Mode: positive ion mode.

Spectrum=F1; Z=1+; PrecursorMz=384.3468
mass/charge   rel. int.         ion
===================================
   338.3412         999 C22H44NO+ (CH2O2 lost)
    97.1015         443    C7H13+
    83.0860         385    C6H11+
    69.0705         342     C5H9+
   321.3141         297
    90.9770         289
    95.0858         269    C7H11+
   135.1167         255   C10H15+
   303.3040         254 C22H39+ (CH7NO3 lost)
    57.0706         239     C4H9+
$$$$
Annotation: Likely formula C23H45NO3 ([M+H]+, ion C23H46NO3+). It comes off at 419 s.

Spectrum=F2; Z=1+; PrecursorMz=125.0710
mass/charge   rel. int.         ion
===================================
   125.0709         999 C6H9N2O+ (precursor)
    84.0448         326 C4H6NO+ (C2H3N lost)
    83.0608          23 C4H7N2+ (C2H2O lost)
    85.0482          15
   107.0606          13 C6H7N2+ (H2O lost)
$$$$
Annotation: The ion is C6H9N2O+. It comes off at 421 s.

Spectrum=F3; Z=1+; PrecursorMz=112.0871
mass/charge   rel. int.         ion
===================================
   112.0871         999 C5H10N3+ (precursor)
    70.0657         430 C4H8N+ (CH2N2 lost)
    96.0811         273
    89.0023         198
    71.0609         145 C3H7N2+ (C2H3N lost)
    83.0608         143 C4H7N2+ (CH3N lost)
    98.0076         141
    95.0606         112 C5H7N2+ (NH3 lost)
    69.0453          86 C3H5N2+ (C2H5N lost)
    88.0046          78
$$$$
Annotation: The ion is C5H10N3+. It comes off at 427 s.

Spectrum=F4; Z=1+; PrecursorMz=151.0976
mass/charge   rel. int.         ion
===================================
   151.0976         999 C7H11N4+ (precursor)
   110.0715         809 C5H8N3+ (C2H3N lost)
   111.0792         796
   124.0869         707 C6H10N3+ (HCN lost)
   112.0872         507 C5H10N3+ (C2HN lost)
   111.0917         385 C6H11N2+ (CN2 lost)
    88.0047         328
    97.0099         328
   109.0762         317 C6H9N2+ (CH2N2 lost)
   134.0712         202 C7H8N3+ (NH3 lost)
$$$$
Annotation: The ion is C7H11N4+. It comes off at 429 s.

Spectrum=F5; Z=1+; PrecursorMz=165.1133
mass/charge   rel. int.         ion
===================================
   124.0869         999 C6H10N3+ (C2H3N lost)
   125.0821         340 C5H9N4+ (C3H4 lost)
   165.1132         230 C8H13N4+ (precursor)
    83.0608         173 C4H7N2+ (C4H6N2 lost)
   148.0867         125 C8H10N3+ (NH3 lost)
   122.0713         111 C6H8N3+ (C2H5N lost)
   125.0710         108
    59.0611          85   C2H7N2+
   123.0918          77 C7H11N2+ (CH2N2 lost)
   107.0605          67 C6H7N2+ (C2H6N2 lost)
$$$$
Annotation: The ion is C8H13N4+. It comes off at 438 s.

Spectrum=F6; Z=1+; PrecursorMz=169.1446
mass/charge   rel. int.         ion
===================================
   100.1123         999 C6H14N+ (C2H3N3 lost)
   111.0919         888 C6H11N2+ (C2H6N2 lost)
    59.0611         530   C2H7N2+
   124.0870         404 C6H10N3+ (C2H7N lost)
    85.0765         308 C4H9N2+ (C4H8N2 lost)
    83.0608         258 C4H7N2+ (C4H10N2 lost)
   169.1448         242 C8H17N4+ (precursor)
    98.0716         232 C4H8N3+ (C4H9N lost)
   110.0714         214 C5H8N3+ (C3H9N lost)
    89.0713         174
$$$$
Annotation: The ion is C8H17N4+. It comes off at 442 s.

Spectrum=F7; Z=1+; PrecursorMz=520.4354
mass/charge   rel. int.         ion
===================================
   177.0543         999  C10H9O3+
    57.0706         149     C4H9+
   149.0594         136   C9H9O2+
   178.0578         100
   195.0650         100 C10H11O4+
   233.1166          78 C14H17O3+
    71.0861          55    C5H11+
    85.1016          53    C6H13+
   107.0494          45    C7H7O+
   213.0755          42
$$$$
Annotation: Likely formula C32H54O4 ([M+NH4]+, ion C32H58NO4+). It comes off at 447 s.

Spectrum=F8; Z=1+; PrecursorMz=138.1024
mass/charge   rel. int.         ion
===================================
    98.0716         999 C4H8N3+ (C3H4 lost)
   138.1024         746 C7H12N3+ (precursor)
   122.0713         467 C6H8N3+ (CH4 lost)
   111.0555         465
    97.0764         383 C5H9N2+ (C2H3N lost)
    56.0502         325 C3H6N+ (C4H6N2 lost)
    95.0607         212 C5H7N2+ (C2H5N lost)
   116.9720         202
    81.0452         172 C4H5N2+ (C3H7N lost)
   121.0761         171 C7H9N2+ (NH3 lost)
$$$$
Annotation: The ion is C7H12N3+. It comes off at 452 s.

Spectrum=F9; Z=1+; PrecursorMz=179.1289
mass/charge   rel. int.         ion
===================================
   137.0820         999 C6H9N4+ (C3H6 lost)
   179.1289         314 C9H15N4+ (precursor)
   138.1024         293 C7H12N3+ (C2H3N lost)
    95.0607         279 C5H7N2+ (C4H8N2 lost)
    97.0763         233 C5H9N2+ (C4H6N2 lost)
   139.0976         209 C6H11N4+ (C3H4 lost)
   116.9720         208
   136.0868         206 C7H10N3+ (C2H5N lost)
   110.0714         149 C5H8N3+ (C4H7N lost)
   122.0713         144 C6H8N3+ (C3H7N lost)
$$$$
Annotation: The ion is C9H15N4+. It comes off at 454 s.

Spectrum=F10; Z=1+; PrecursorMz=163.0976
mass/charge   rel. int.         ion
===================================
   122.0713         999 C6H8N3+ (C2H3N lost)
   163.0976         796 C8H11N4+ (precursor)
    82.0530         427
    81.0452         409 C4H5N2+ (C4H6N2 lost)
   123.0790         397  C6H9N3+•
    54.0346         358    C3H4N+
   136.0868         344 C7H10N3+ (HCN lost)
    97.0763         166 C5H9N2+ (C3H2N2 lost)
   124.0868         124 C6H10N3+ (C2HN lost)
   140.0816         112
$$$$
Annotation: The ion is C8H11N4+. It comes off at 454 s.

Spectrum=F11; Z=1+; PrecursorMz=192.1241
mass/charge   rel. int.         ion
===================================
   192.1241         999 C9H14N5+ (precursor)
   151.0977         814 C7H11N4+ (C2H3N lost)
   149.0820         710 C7H9N4+ (C2H5N lost)
   110.0715         568 C5H8N3+ (C4H6N2 lost)
   150.1024         433 C8H12N3+ (CH2N2 lost)
   109.0762         413 C6H9N2+ (C3H5N3 lost)
   112.0871         352 C5H10N3+ (C4H4N2 lost)
   175.0976         289 C9H11N4+ (NH3 lost)
   111.0918         280 C6H11N2+ (C3H3N3 lost)
   119.0492         274
$$$$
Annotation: The ion is C9H14N5+. It comes off at 455 s.

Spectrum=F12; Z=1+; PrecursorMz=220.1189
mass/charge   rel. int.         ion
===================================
   112.0870         999  C5H10N3+
   137.0820         888 C6H9N4+ (C4H5NO lost)
   178.1086         660 C8H12N5+ (C2H2O lost)
   138.1024         638 C7H12N3+ (C3H2N2O lost)
   136.0867         621 C7H10N3+ (C3H4N2O lost)
   110.0714         500   C5H8N3+
   111.0917         494  C6H11N2+
   179.0922         486 C8H11N4O+ (C2H3N lost)
   151.0976         414 C7H11N4+ (C3H3NO lost)
    95.0608         393   C5H7N2+
$$$$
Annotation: Tentative composition C10H14N5O+. It comes off at 456 s.

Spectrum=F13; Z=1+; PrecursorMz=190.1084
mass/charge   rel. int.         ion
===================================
   149.0820         999 C7H9N4+ (C2H3N lost)
    67.0297         442   C3H3N2+
   190.1085         277 C9H12N5+ (precursor)
   148.0866         233 C8H10N3+ (CH2N2 lost)
   110.0714         156 C5H8N3+ (C4H4N2 lost)
   108.0558         147 C5H6N3+ (C4H6N2 lost)
   107.0606         139 C6H7N2+ (C3H5N3 lost)
   124.0869         126 C6H10N3+ (C3H2N2 lost)
    80.0500         122    C5H6N+
   122.0713         118 C6H8N3+ (C3H4N2 lost)
$$$$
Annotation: The ion is C9H12N5+. It comes off at 456 s.

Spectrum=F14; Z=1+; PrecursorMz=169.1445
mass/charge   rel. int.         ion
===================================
   111.0919         999 C6H11N2+ (C2H6N2 lost)
   124.0869         913 C6H10N3+ (C2H7N lost)
    83.0609         732 C4H7N2+ (C4H10N2 lost)
    59.0611         672   C2H7N2+
   169.1446         433 C8H17N4+ (precursor)
    85.0765         351 C4H9N2+ (C4H8N2 lost)
   152.1181         297 C8H14N3+ (NH3 lost)
   110.0714         262 C5H8N3+ (C3H9N lost)
    98.0716         260 C4H8N3+ (C4H9N lost)
   126.1026         258 C6H12N3+ (C2H5N lost)
$$$$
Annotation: The ion is C8H17N4+. It comes off at 462 s.

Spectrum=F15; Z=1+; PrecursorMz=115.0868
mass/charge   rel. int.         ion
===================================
    72.0814         999 C4H10N+ (HNCO lost)
    73.0766         739 C3H9N2+ (C2H2O lost)
    97.0764         737 C5H9N2+ (H2O lost)
    70.0657         626 C4H8N+ (CH3NO lost)
    56.0502         400 C3H6N+ (C2H5NO lost)
   115.0867         224 C5H11N2O+ (precursor)
    58.0659         219 C3H8N+ (C2H3NO lost)
    98.0968         215
    71.0610         182 C3H7N2+ (C2H4O lost)
    98.0604         172 C5H8NO+ (NH3 lost)
$$$$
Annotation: Likely formula C5H10N2O ([M+H]+, ion C5H11N2O+). It comes off at 463 s.

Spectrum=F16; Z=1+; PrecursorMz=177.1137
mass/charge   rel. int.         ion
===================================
   137.0820         999 C6H9N4+ (C3H4 lost)
   136.0867         621 C7H10N3+ (C2H3N lost)
   135.0790         583  C7H9N3+•
   177.1136         537 C9H13N4+ (precursor)
    95.0607         481 C5H7N2+ (C4H6N2 lost)
   134.0711         393 C7H8N3+ (C2H5N lost)
   161.0819         365 C8H9N4+ (CH4 lost)
   110.0714         268 C5H8N3+ (C4H5N lost)
   122.0713         207 C6H8N3+ (C3H5N lost)
    97.0763         168 C5H9N2+ (C4H4N2 lost)
$$$$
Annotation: The ion is C9H13N4+. It comes off at 465 s.

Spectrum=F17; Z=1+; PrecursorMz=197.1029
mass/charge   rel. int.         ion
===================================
   110.0714         999 C5H8N3+ (C3H5NO2 lost)
   151.0976         755 C7H11N4+ (CH2O2 lost)
   138.1024         623 C7H12N3+ (CHNO2 lost)
   112.0871         578 C5H10N3+ (C3H3NO2 lost)
   111.0919         536 C6H11N2+ (C2H2N2O2 lost)
   153.1132         398 C7H13N4+ (CO2 lost)
    85.0764         393   C4H9N2+
    70.0657         337    C4H8N+
    97.0764         259   C5H9N2+
    83.0608         238   C4H7N2+
$$$$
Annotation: Tentative composition C8H13N4O2+. It comes off at 465 s.

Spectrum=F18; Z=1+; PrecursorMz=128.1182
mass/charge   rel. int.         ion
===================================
   111.0918         999 C6H11N2+ (NH3 lost)
    70.0657         286 C4H8N+ (C2H6N2 lost)
   128.1181         157 C6H14N3+ (precursor)
    59.0611         155 C2H7N2+ (C4H7N lost)
    85.0764         128 C4H9N2+ (C2H5N lost)
    60.0451          93
   112.0951          68
    83.0608          56 C4H7N2+ (C2H7N lost)
    84.0812          42 C5H10N+ (CH4N2 lost)
$$$$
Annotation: The ion is C6H14N3+. It comes off at 465 s.
Candidates for C6H13N3 [M+H]+, with the chance of each: 2-(2-methyl-4,5-dihydroimidazol-1-yl)ethanamine, CC1=NCCN1CCN (0.10) | none of these (0.90)

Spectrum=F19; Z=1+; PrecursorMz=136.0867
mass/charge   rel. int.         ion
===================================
   136.0868         999 C7H10N3+ (precursor)
    95.0607         513 C5H7N2+ (C2H3N lost)
   109.0762         410 C6H9N2+ (HCN lost)
    96.0685         300
    96.0559         238 C4H6N3+ (C3H4 lost)
   111.0554         234
    68.0501         143 C4H6N+ (C3H4N2 lost)
    55.0424         133
    56.0502         122 C3H6N+ (C4H4N2 lost)
    97.0763         115 C5H9N2+ (C2HN lost)
$$$$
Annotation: The ion is C7H10N3+. It comes off at 469 s.

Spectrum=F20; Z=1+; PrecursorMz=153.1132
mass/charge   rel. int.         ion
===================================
   112.0871         999 C5H10N3+ (C2H3N lost)
   153.1133         574 C7H13N4+ (precursor)
   111.0918         400 C6H11N2+ (CH2N2 lost)
   136.0868         385 C7H10N3+ (NH3 lost)
    95.0607         244 C5H7N2+ (C2H6N2 lost)
   110.0714         214 C5H8N3+ (C2H5N lost)
    70.0657         184 C4H8N+ (C3H5N3 lost)
   109.0762         159 C6H9N2+ (CH4N2 lost)
    97.0763         135 C5H9N2+ (C2H4N2 lost)
    71.0609         135 C3H7N2+ (C4H6N2 lost)
$$$$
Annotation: The ion is C7H13N4+. It comes off at 470 s.

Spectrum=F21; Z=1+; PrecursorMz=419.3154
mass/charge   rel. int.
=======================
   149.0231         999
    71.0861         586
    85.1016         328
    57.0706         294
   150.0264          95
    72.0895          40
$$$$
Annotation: No annotation. It comes off at 471 s.

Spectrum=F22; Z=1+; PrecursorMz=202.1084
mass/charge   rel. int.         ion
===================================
   161.0820         999 C8H9N4+ (C2H3N lost)
   202.1084         492 C10H12N5+ (precursor)
   120.0557         257 C6H6N3+ (C4H6N2 lost)
   179.0925         169
    93.0451         109   C5H5N2+
    79.0296         108   C4H3N2+
   134.0712         106 C7H8N3+ (C3H4N2 lost)
   163.0977         101 C8H11N4+ (C2HN lost)
   136.0868          90 C7H10N3+ (C3H2N2 lost)
   122.0713          89 C6H8N3+ (C4H4N2 lost)
$$$$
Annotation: The ion is C10H12N5+. It comes off at 471 s.

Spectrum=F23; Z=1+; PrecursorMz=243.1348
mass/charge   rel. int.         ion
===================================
   202.1084         999 C10H12N5+ (C2H3N lost)
   161.0819         736 C8H9N4+ (C4H6N2 lost)
   220.1190         655
   243.1349         364 C12H15N6+ (precursor)
   179.0923         222
   178.9594         208
   114.9563         141
   107.0607         136   C6H7N2+
   163.0973         124 C8H11N4+ (C4H4N2 lost)
   134.0712         120   C7H8N3+
$$$$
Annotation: The ion is C12H15N6+. This ion alone may not settle the call. It comes off at 471 s.

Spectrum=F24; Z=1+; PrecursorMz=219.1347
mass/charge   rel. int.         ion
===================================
   137.0819         999 C6H9N4+ (C4H6N2 lost)
   219.1347         882 C10H15N6+ (precursor)
   178.1086         871 C8H12N5+ (C2H3N lost)
   112.0870         819  C5H10N3+
   177.1132         787
   136.0867         786 C7H10N3+ (C3H5N3 lost)
   179.0923         657
   110.0715         647   C5H8N3+
   161.0821         496 C8H9N4+ (C2H6N2 lost)
   109.0762         477   C6H9N2+
$$$$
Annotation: The ion is C10H15N6+. It comes off at 475 s.

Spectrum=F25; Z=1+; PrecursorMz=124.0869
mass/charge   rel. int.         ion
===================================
   124.0868         999 C6H10N3+ (precursor)
    81.0452         316 C4H5N2+ (C2H5N lost)
    83.0608         272 C4H7N2+ (C2H3N lost)
    82.0530         101
   107.0605          58 C6H7N2+ (NH3 lost)
    54.0345          47 C3H4N+ (C3H6N2 lost)
    56.0502          35 C3H6N+ (C3H4N2 lost)
    68.0501          25 C4H6N+ (C2H4N2 lost)
    97.0763          25 C5H9N2+ (HCN lost)
    82.0655          24 C5H8N+ (CH2N2 lost)
$$$$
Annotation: The ion is C6H10N3+. It comes off at 475 s.

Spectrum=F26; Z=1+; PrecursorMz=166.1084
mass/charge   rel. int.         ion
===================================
   125.0821         999 C5H9N4+ (C2H3N lost)
   166.1085         108 C7H12N5+ (precursor)
   124.0869         102 C6H10N3+ (CH2N2 lost)
   150.1023          98
   149.0819          64 C7H9N4+ (NH3 lost)
   109.0762          60 C6H9N2+ (CH3N3 lost)
   122.0712          42 C6H8N3+ (CH4N2 lost)
$$$$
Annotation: The ion is C7H12N5+. It comes off at 476 s.

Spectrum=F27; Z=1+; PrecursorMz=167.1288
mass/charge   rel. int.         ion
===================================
   125.0821         999 C5H9N4+ (C3H6 lost)
   150.1023         138 C8H12N3+ (NH3 lost)
   167.1288         125 C8H15N4+ (precursor)
   126.0854          90
   109.0762          87 C6H9N2+ (C2H6N2 lost)
   111.0918          66 C6H11N2+ (C2H4N2 lost)
   124.0869          63 C6H10N3+ (C2H5N lost)
   126.1025          49 C6H12N3+ (C2H3N lost)
    59.0610          49   C2H7N2+
   122.0712          42 C6H8N3+ (C2H7N lost)
$$$$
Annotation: The ion is C8H15N4+. It comes off at 478 s.

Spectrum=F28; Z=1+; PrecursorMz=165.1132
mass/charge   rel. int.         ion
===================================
   125.0821         999 C5H9N4+ (C3H4 lost)
   124.0869         198 C6H10N3+ (C2H3N lost)
   165.1132         144 C8H13N4+ (precursor)
   122.0713         130 C6H8N3+ (C2H5N lost)
   149.0820          95 C7H9N4+ (CH4 lost)
    83.0608          73 C4H7N2+ (C4H6N2 lost)
   148.0867          71 C8H10N3+ (NH3 lost)
    67.0297          44 C3H3N2+ (C5H10N2 lost)
   107.0605          41 C6H7N2+ (C2H6N2 lost)
   150.1023          41
$$$$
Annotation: The ion is C8H13N4+. It comes off at 479 s.

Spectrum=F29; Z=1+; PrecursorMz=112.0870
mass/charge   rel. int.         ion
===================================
   112.0870         999 C5H10N3+ (precursor)
    70.0657         296 C4H8N+ (CH2N2 lost)
    71.0609         165 C3H7N2+ (C2H3N lost)
    96.0810         161
    89.0023         113
    68.0500          92 C4H6N+ (CH4N2 lost)
    95.0606          91 C5H7N2+ (NH3 lost)
    85.0764          80 C4H9N2+ (HCN lost)
    83.0608          78 C4H7N2+ (CH3N lost)
    98.0075          59
$$$$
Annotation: The ion is C5H10N3+. It comes off at 479 s.

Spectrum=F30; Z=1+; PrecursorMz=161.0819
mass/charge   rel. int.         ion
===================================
   121.0634         999  C6H7N3+•
   161.0819         943 C8H9N4+ (precursor)
   120.0556         815 C6H6N3+ (C2H3N lost)
   122.0712         488 C6H8N3+ (C2HN lost)
    80.0374         446  C4H4N2+•
   136.0867         248
    81.0452         240 C4H5N2+ (C4H4N2 lost)
    82.0530         227
   123.0791         225
    54.0345         223    C3H4N+
$$$$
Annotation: The ion is C8H9N4+. It comes off at 479 s.

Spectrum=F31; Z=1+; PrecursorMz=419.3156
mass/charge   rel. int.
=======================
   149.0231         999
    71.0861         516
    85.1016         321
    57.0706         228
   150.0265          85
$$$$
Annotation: Unassigned. It comes off at 482 s.

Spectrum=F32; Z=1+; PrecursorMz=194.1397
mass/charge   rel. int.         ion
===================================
   136.0867         999 C7H10N3+ (C2H6N2 lost)
   112.0871         876 C5H10N3+ (C4H6N2 lost)
   194.1398         824 C9H16N5+ (precursor)
   111.0918         744 C6H11N2+ (C3H5N3 lost)
   177.1132         685
   110.0714         601 C5H8N3+ (C4H8N2 lost)
   149.0820         598 C7H9N4+ (C2H7N lost)
   153.1133         569 C7H13N4+ (C2H3N lost)
   109.0762         470 C6H9N2+ (C3H7N3 lost)
    97.0763         407 C5H9N2+ (C4H7N3 lost)
$$$$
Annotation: The ion is C9H16N5+. It comes off at 487 s.

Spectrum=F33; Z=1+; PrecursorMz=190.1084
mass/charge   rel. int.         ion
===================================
   149.0820         999 C7H9N4+ (C2H3N lost)
    67.0297         781   C3H3N2+
   190.1085         212 C9H12N5+ (precursor)
   148.0867         191 C8H10N3+ (CH2N2 lost)
   107.0605         137 C6H7N2+ (C3H5N3 lost)
   108.0558         104 C5H6N3+ (C4H6N2 lost)
    80.0500         104    C5H6N+
   124.0869         104 C6H10N3+ (C3H2N2 lost)
   150.1024          82 C8H12N3+ (CN2 lost)
   110.0714          78 C5H8N3+ (C4H4N2 lost)
$$$$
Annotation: The ion is C9H12N5+. It comes off at 488 s.

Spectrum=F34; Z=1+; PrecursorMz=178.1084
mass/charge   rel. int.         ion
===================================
   137.0820         999 C6H9N4+ (C2H3N lost)
   136.0868         437 C7H10N3+ (CH2N2 lost)
   178.1086         387 C8H12N5+ (precursor)
    95.0607         363 C5H7N2+ (C3H5N3 lost)
   138.1024         243 C7H12N3+ (CN2 lost)
   110.0714         242 C5H8N3+ (C3H4N2 lost)
   161.0819         218 C8H9N4+ (NH3 lost)
    97.0763         164 C5H9N2+ (C3H3N3 lost)
   162.1023         162
    96.0559         150 C4H6N3+ (C4H6N2 lost)
$$$$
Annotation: The ion is C8H12N5+. It comes off at 491 s.

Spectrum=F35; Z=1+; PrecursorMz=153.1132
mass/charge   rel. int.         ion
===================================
   112.0870         999 C5H10N3+ (C2H3N lost)
   153.1132         689 C7H13N4+ (precursor)
   111.0918         465 C6H11N2+ (CH2N2 lost)
   110.0714         315 C5H8N3+ (C2H5N lost)
   136.0867         281 C7H10N3+ (NH3 lost)
    70.0657         278 C4H8N+ (C3H5N3 lost)
    95.0607         227 C5H7N2+ (C2H6N2 lost)
    85.0764         171 C4H9N2+ (C3H4N2 lost)
    71.0609         145 C3H7N2+ (C4H6N2 lost)
   111.0792         144
$$$$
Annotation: The ion is C7H13N4+. It comes off at 491 s.

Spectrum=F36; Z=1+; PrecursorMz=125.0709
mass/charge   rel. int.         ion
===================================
   125.0709         999 C6H9N2O+ (precursor)
    84.0448         300 C4H6NO+ (C2H3N lost)
    83.0608          19 C4H7N2+ (C2H2O lost)
   107.0606          14 C6H7N2+ (H2O lost)
    85.0482          14
    68.0501          14 C4H6N+ (C2H3NO lost)
    59.0611          14 C2H7N2+ (C4H2O lost)
    81.0452          13 C4H5N2+ (C2H4O lost)
   109.0762          12
$$$$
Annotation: The ion is C6H9N2O+. It comes off at 493 s.

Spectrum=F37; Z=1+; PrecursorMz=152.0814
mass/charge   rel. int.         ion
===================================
   124.0869         999 C6H10N3+ (CO lost)
    88.0047         400
   152.0816         340 C7H10N3O+ (precursor)
    97.0098         193
   115.9642         184
   100.0141         173
    89.0024         172
   111.0204         164
    98.0076         100
   112.0870          96
$$$$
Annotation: The ion is C7H10N3O+. It comes off at 495 s.
Candidates, with the chance of each: 1-Methyl-L-histidine, Cn1cnc(CC(N)C(=O)O)c1 as [M+H-H2O]+ (0.28) | N-Methylhistidine, CNC(Cc1cnc[nH]1)C(=O)O as [M+H-H2O]+ (0.08) | 3-methylhistidine, C[n+]1c[nH]cc1CC(N)C(=O)O as [M+H-H2O]+ (0.04) | none of these (0.60)

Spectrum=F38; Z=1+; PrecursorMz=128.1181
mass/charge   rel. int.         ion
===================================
    59.0611         999 C2H7N2+ (C4H7N lost)
    70.0657         774 C4H8N+ (C2H6N2 lost)
    85.0765         535 C4H9N2+ (C2H5N lost)
    87.0921         513 C4H11N2+ (C2H3N lost)
   111.0919         504 C6H11N2+ (NH3 lost)
   128.1182         413 C6H14N3+ (precursor)
    86.0969         266 C5H12N+ (CH2N2 lost)
    85.0401         216
    87.0557         176
   111.0555         150
$$$$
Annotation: The ion is C6H14N3+. It comes off at 496 s.

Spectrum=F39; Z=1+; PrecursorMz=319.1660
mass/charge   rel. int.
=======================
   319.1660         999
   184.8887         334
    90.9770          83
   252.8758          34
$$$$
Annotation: No confident match or formula. It comes off at 498 s.

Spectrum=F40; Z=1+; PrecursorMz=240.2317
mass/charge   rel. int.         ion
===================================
   240.2317         999 C15H30NO+ (precursor)
   198.2213         454 C13H28N+ (C2H2O lost)
    69.0705         410     C5H9+
    60.0451         256   C2H6NO+
    83.0860         254    C6H11+
    97.1015         248    C7H13+
   111.1170         213    C8H15+
    55.0550         151     C4H7+
    57.0706          94     C4H9+
    85.1016          87    C6H13+
$$$$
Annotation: The ion is C15H30NO+. It comes off at 500 s.

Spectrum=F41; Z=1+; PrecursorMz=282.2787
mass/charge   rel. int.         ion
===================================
   282.2785         999 C18H36NO+ (precursor)
   240.2680         424 C16H34N+ (C2H2O lost)
    83.0860         354    C6H11+
    69.0705         351     C5H9+
    97.1014         255    C7H13+
    60.0451         173   C2H6NO+
    57.0706         168     C4H9+
    85.1017         157    C6H13+
    71.0861         139    C5H11+
   111.1171         124    C8H15+
$$$$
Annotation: The ion is C18H36NO+. It comes off at 503 s.
Candidates, with the chance of each: N-[(E)-hexadec-2-enyl]acetamide, CCCCCCCCCCCCCC=CCNC(C)=O as [M+H]+ (0.44) | N-[(2S,3R)-3-hydroxyhexadecan-2-yl]acetamide, CCCCCCCCCCCCCC(O)C(C)NC(C)=O as [M+H-H2O]+ (0.08) | none of these (0.48)

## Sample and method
Sample origin: Homo sapiens
Instrument: Q Exactive
Material: blood plasma
Dataset: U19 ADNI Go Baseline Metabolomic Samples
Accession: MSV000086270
